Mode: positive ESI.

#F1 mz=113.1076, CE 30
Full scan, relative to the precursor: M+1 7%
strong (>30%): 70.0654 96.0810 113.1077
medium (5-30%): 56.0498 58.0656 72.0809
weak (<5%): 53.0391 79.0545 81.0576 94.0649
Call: Composition C6H13N2+; not identified further. Retention 704 s.
Peak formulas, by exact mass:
- m/z 56.0498 C3H6N+ loss of C3H7N
- m/z 58.0656 C3H8N+ loss of C3H5N
- m/z 70.0654 C4H8N+ loss of C2H5N
- m/z 72.0809 C4H10N+ loss of C2H3N
- m/z 96.0810 C6H10N+ loss of NH3
- m/z 113.1077 C6H13N2+ precursor

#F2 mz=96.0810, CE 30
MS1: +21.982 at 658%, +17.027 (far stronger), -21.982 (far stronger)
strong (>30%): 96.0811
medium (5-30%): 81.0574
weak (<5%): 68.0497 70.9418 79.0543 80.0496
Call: Composition C6H10N+; not identified further. Retention 704 s.
Peak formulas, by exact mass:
- m/z 68.0497 C4H6N+ loss of C2H4
- m/z 79.0543 C6H7+ loss of NH3
- m/z 80.0496 C5H6N+ loss of CH4
- m/z 96.0811 C6H10N+ precursor

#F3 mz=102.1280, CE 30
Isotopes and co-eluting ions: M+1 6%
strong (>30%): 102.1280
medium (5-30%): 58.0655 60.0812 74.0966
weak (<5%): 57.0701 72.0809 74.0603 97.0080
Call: Composition C6H16N+; not identified further. Likely class: Organonitrogen compounds. Retention 704 s.
Peak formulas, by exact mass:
- m/z 58.0655 C3H8N+ loss of C3H8
- m/z 60.0812 C3H10N+ loss of C3H6
- m/z 72.0809 C4H10N+ loss of C2H6
- m/z 74.0966 C4H12N+ loss of C2H4
- m/z 102.1280 C6H16N+ precursor

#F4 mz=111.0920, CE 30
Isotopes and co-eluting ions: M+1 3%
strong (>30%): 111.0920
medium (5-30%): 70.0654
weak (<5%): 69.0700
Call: Composition C6H11N2+; not identified further. Retention 705 s.
Peak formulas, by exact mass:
- m/z 70.0654 C4H8N+ loss of C2H3N
- m/z 111.0920 C6H11N2+ precursor

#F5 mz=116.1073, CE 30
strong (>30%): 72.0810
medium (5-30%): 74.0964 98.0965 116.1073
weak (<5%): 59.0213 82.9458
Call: Composition C6H14NO+; not identified further. Retention 706 s.
Peak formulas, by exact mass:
- m/z 72.0810 C4H10N+ loss of C2H4O
- m/z 74.0964 C4H12N+ loss of C2H2O
- m/z 98.0965 C6H12N+ loss of H2O
- m/z 116.1073 C6H14NO+ precursor

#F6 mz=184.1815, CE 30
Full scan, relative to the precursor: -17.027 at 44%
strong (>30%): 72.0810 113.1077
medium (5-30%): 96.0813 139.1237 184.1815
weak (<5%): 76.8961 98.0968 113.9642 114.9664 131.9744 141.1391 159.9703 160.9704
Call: Composition C10H22N3+; not identified further. Retention 707 s.
Peak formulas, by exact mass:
- m/z 72.0810 C4H10N+
- m/z 96.0813 C6H10N+ loss of C4H12N2
- m/z 113.1077 C6H13N2+ loss of C4H9N
- m/z 139.1237 C8H15N2+ loss of C2H7N
- m/z 184.1815 C10H22N3+ precursor

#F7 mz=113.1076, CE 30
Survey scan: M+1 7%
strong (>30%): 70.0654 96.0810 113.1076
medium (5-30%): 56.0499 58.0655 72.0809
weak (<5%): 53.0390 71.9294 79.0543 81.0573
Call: Composition C6H13N2+; not identified further. Retention 707 s.
Peak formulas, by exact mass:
- m/z 56.0499 C3H6N+ loss of C3H7N
- m/z 58.0655 C3H8N+ loss of C3H5N
- m/z 70.0654 C4H8N+ loss of C2H5N
- m/z 72.0809 C4H10N+ loss of C2H3N
- m/z 96.0810 C6H10N+ loss of NH3
- m/z 113.1076 C6H13N2+ precursor

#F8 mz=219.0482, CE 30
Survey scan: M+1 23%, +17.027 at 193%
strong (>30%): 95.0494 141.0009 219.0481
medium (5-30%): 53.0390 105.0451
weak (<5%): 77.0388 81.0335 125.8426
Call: Composition C12H11O2S+; not identified further. Likely class: Benzene and substituted derivatives. Retention 707 s.
Peak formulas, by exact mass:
- m/z 53.0390 C4H5+
- m/z 95.0494 C6H7O+
- m/z 141.0009 C6H5O2S+ loss of C6H6
- m/z 219.0481 C12H11O2S+ precursor

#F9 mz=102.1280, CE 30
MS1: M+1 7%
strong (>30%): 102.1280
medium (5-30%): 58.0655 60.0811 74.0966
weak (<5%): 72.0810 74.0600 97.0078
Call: Composition C6H16N+; not identified further. Likely class: Organonitrogen compounds. Retention 707 s.
Peak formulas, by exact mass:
- m/z 58.0655 C3H8N+ loss of C3H8
- m/z 60.0811 C3H10N+ loss of C3H6
- m/z 72.0810 C4H10N+ loss of C2H6
- m/z 74.0966 C4H12N+ loss of C2H4
- m/z 102.1280 C6H16N+ precursor

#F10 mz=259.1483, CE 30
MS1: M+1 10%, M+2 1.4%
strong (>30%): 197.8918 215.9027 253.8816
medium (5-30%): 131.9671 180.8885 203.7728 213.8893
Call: Unknown. Retention 708 s.

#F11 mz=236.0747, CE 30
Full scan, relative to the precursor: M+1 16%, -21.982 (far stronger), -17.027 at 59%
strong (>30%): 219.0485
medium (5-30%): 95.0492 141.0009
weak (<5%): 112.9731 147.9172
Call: Best structure, with high confidence: Diphenylsulfone, O=S(=O)(c1ccccc1)c1ccccc1 (C12H10O2S, [M+NH4]+). Likely class: Benzene and substituted derivatives. Retention 709 s.
Peak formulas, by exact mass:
- m/z 95.0492 C6H7O+
- m/z 141.0009 C6H5O2S+ (piece *S(=O)(=O)c1ccccc1)
- m/z 219.0485 C12H11O2S+ loss of NH3
Ranked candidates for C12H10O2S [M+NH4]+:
- Diphenylsulfone, O=S(=O)(c1ccccc1)c1ccccc1, p=0.95
- none of these, p=0.05

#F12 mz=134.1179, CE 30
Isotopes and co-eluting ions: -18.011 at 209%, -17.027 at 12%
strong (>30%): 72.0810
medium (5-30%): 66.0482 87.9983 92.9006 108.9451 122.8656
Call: C6H16NO2+; most likely C6H15NO2 as [M+H]+. No structure assigned. Retention 709 s.
Peak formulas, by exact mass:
- m/z 72.0810 C4H10N+ loss of C2H6O2

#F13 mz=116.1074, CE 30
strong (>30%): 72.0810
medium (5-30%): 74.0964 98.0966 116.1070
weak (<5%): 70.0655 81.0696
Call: Composition C6H14NO+; not identified further. Retention 709 s.
Peak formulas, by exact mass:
- m/z 72.0810 C4H10N+ loss of C2H4O
- m/z 74.0964 C4H12N+ loss of C2H2O
- m/z 98.0966 C6H12N+ loss of H2O
- m/z 116.1070 C6H14NO+ precursor

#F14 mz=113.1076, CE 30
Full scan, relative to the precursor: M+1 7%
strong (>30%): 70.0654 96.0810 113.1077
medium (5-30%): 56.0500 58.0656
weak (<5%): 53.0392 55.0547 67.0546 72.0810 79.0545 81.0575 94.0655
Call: Composition C6H13N2+; not identified further. Retention 710 s.
Peak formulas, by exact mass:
- m/z 56.0500 C3H6N+ loss of C3H7N
- m/z 58.0656 C3H8N+ loss of C3H5N
- m/z 70.0654 C4H8N+ loss of C2H5N
- m/z 72.0810 C4H10N+ loss of C2H3N
- m/z 96.0810 C6H10N+ loss of NH3
- m/z 113.1077 C6H13N2+ precursor

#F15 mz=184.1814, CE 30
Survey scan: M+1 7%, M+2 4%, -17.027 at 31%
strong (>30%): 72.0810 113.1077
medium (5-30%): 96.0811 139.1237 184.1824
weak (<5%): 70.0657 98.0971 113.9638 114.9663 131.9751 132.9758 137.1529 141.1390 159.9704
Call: Composition C10H22N3+; not identified further. Retention 710 s.
Peak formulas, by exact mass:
- m/z 72.0810 C4H10N+
- m/z 96.0811 C6H10N+ loss of C4H12N2
- m/z 113.1077 C6H13N2+ loss of C4H9N
- m/z 139.1237 C8H15N2+ loss of C2H7N
- m/z 184.1824 C10H22N3+ precursor

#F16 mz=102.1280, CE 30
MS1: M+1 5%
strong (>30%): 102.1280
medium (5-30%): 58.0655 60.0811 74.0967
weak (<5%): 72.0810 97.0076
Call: Composition C6H16N+; not identified further. Likely class: Organonitrogen compounds. Retention 711 s.
Peak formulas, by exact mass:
- m/z 58.0655 C3H8N+ loss of C3H8
- m/z 60.0811 C3H10N+ loss of C3H6
- m/z 72.0810 C4H10N+ loss of C2H6
- m/z 74.0967 C4H12N+ loss of C2H4
- m/z 102.1280 C6H16N+ precursor

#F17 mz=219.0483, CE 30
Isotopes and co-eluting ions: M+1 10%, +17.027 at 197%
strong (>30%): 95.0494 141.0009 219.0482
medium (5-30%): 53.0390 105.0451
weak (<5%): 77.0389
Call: Composition C12H11O2S+; not identified further. Likely class: Benzene and substituted derivatives. Retention 711 s.
Peak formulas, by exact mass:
- m/z 53.0390 C4H5+
- m/z 95.0494 C6H7O+
- m/z 141.0009 C6H5O2S+ loss of C6H6
- m/z 219.0482 C12H11O2S+ precursor

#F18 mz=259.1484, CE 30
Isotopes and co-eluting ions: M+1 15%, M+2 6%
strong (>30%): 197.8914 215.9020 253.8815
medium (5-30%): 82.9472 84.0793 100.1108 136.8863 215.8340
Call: Unknown. Retention 711 s.

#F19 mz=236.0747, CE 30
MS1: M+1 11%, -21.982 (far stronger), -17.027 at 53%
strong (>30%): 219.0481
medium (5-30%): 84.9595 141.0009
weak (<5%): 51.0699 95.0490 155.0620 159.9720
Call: Best structure, with high confidence: Diphenylsulfone, O=S(=O)(c1ccccc1)c1ccccc1 (C12H10O2S, [M+NH4]+). Likely class: Benzene and substituted derivatives. Retention 712 s.
Peak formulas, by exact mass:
- m/z 95.0490 C6H7O+
- m/z 141.0009 C6H5O2S+ (piece *S(=O)(=O)c1ccccc1)
- m/z 219.0481 C12H11O2S+ loss of NH3
Ranked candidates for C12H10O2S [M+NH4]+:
- Diphenylsulfone, O=S(=O)(c1ccccc1)c1ccccc1, p=0.95
- none of these, p=0.05

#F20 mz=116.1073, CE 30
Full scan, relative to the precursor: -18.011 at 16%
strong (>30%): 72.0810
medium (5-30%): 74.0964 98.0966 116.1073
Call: Composition C6H14NO+; not identified further. Retention 713 s.
Peak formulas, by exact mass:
- m/z 72.0810 C4H10N+ loss of C2H4O
- m/z 74.0964 C4H12N+ loss of C2H2O
- m/z 98.0966 C6H12N+ loss of H2O
- m/z 116.1073 C6H14NO+ precursor

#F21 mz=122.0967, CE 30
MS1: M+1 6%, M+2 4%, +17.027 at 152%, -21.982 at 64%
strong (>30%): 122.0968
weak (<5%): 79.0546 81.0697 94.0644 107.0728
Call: Composition C8H12N+; not identified further. Retention 713 s.
Peak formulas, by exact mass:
- m/z 79.0546 C6H7+ loss of C2H5N
- m/z 81.0697 C6H9+ loss of C2H3N
- m/z 94.0644 C6H8N+ loss of C2H4
- m/z 107.0728 C7H9N+•
- m/z 122.0968 C8H12N+ precursor

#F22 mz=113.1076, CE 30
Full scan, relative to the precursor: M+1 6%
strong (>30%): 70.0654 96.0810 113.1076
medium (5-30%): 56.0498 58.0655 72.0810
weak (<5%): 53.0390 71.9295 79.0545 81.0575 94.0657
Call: Composition C6H13N2+; not identified further. Retention 714 s.
Peak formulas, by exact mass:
- m/z 56.0498 C3H6N+ loss of C3H7N
- m/z 58.0655 C3H8N+ loss of C3H5N
- m/z 70.0654 C4H8N+ loss of C2H5N
- m/z 72.0810 C4H10N+ loss of C2H3N
- m/z 96.0810 C6H10N+ loss of NH3
- m/z 113.1076 C6H13N2+ precursor

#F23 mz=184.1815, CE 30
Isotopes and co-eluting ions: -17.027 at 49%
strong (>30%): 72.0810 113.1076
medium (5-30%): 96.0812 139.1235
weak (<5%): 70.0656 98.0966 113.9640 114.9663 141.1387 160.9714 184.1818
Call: Composition C10H22N3+; not identified further. Retention 714 s.
Peak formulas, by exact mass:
- m/z 72.0810 C4H10N+
- m/z 96.0812 C6H10N+ loss of C4H12N2
- m/z 113.1076 C6H13N2+ loss of C4H9N
- m/z 139.1235 C8H15N2+ loss of C2H7N
- m/z 184.1818 C10H22N3+ precursor

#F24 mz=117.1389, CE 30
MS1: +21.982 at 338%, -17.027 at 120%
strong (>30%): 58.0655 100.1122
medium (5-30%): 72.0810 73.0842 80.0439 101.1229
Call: C6H17N2+; most likely C6H16N2 as [M+H]+. No structure assigned. Likely class: Organonitrogen compounds. Retention 714 s.
Peak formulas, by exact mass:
- m/z 58.0655 C3H8N+ loss of C3H9N
- m/z 72.0810 C4H10N+ loss of C2H7N
- m/z 100.1122 C6H14N+ loss of NH3

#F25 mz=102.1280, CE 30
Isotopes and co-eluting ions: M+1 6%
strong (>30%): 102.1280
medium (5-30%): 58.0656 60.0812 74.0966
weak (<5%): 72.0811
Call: C6H16N+; most likely C6H15N as [M+H]+. No structure assigned. Likely class: Organonitrogen compounds. Retention 714 s.
Peak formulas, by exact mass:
- m/z 58.0656 C3H8N+ loss of C3H8
- m/z 60.0812 C3H10N+ loss of C3H6
- m/z 72.0811 C4H10N+ loss of C2H6
- m/z 74.0966 C4H12N+ loss of C2H4
- m/z 102.1280 C6H16N+ precursor
Ranked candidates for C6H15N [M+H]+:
- Dipropylamine, CCCNCCC, p=0.39
- Triethylamine, CCN(CC)CC, p=0.07
- none of these, p=0.54

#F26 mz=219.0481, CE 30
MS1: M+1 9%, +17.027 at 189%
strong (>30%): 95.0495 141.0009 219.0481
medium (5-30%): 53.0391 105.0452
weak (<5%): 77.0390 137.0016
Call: Composition C12H11O2S+; not identified further. Likely class: Benzene and substituted derivatives. Retention 714 s.
Peak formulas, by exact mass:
- m/z 53.0391 C4H5+
- m/z 95.0495 C6H7O+
- m/z 141.0009 C6H5O2S+ loss of C6H6
- m/z 219.0481 C12H11O2S+ precursor

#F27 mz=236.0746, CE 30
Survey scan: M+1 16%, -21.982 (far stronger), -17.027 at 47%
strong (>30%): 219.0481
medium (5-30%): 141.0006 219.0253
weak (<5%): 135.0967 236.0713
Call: Composition C12H14NO2S+; not identified further. Retention 715 s.
Peak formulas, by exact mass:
- m/z 141.0006 C6H5O2S+ loss of C6H9N
- m/z 219.0481 C12H11O2S+ loss of NH3

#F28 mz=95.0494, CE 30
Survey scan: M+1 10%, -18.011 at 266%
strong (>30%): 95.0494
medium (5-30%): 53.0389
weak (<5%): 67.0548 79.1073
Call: Composition C6H7O+; not identified further. Retention 716 s.
Peak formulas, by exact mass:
- m/z 53.0389 C4H5+ loss of C2H2O
- m/z 67.0548 C5H7+ loss of CO
- m/z 95.0494 C6H7O+ precursor
Ranked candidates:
- 2-methyltricyclo[1.1.0.02,4]butane-1-carbaldehyde, CC12C3C1C32C=O as [M+H]+, p=0.14
- 2-ethynylbut-3-enal, C#CC(C=C)C=O as [M+H]+, p=0.06
- 5-Methylfurfuryl alcohol, Cc1ccc(CO)o1 as [M+H-H2O]+, p=0.05
- none of these, p=0.75

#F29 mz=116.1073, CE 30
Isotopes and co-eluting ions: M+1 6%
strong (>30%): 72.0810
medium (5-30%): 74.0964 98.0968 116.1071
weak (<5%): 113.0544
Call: Composition C6H14NO+; not identified further. Retention 716 s.
Peak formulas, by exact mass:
- m/z 72.0810 C4H10N+ loss of C2H4O
- m/z 74.0964 C4H12N+ loss of C2H2O
- m/z 98.0968 C6H12N+ loss of H2O
- m/z 116.1071 C6H14NO+ precursor

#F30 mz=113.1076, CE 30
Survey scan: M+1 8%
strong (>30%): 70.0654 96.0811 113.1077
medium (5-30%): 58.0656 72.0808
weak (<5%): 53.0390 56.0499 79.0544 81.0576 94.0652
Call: Composition C6H13N2+; not identified further. Retention 717 s.
Peak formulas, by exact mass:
- m/z 56.0499 C3H6N+ loss of C3H7N
- m/z 58.0656 C3H8N+ loss of C3H5N
- m/z 70.0654 C4H8N+ loss of C2H5N
- m/z 72.0808 C4H10N+ loss of C2H3N
- m/z 96.0811 C6H10N+ loss of NH3
- m/z 113.1077 C6H13N2+ precursor

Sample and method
Instrument: Thermo Q Exactive Plus Orbitrap
Method: HILIC, positive mode
Run type: pooled QC
Sample: material: Jejunum
Data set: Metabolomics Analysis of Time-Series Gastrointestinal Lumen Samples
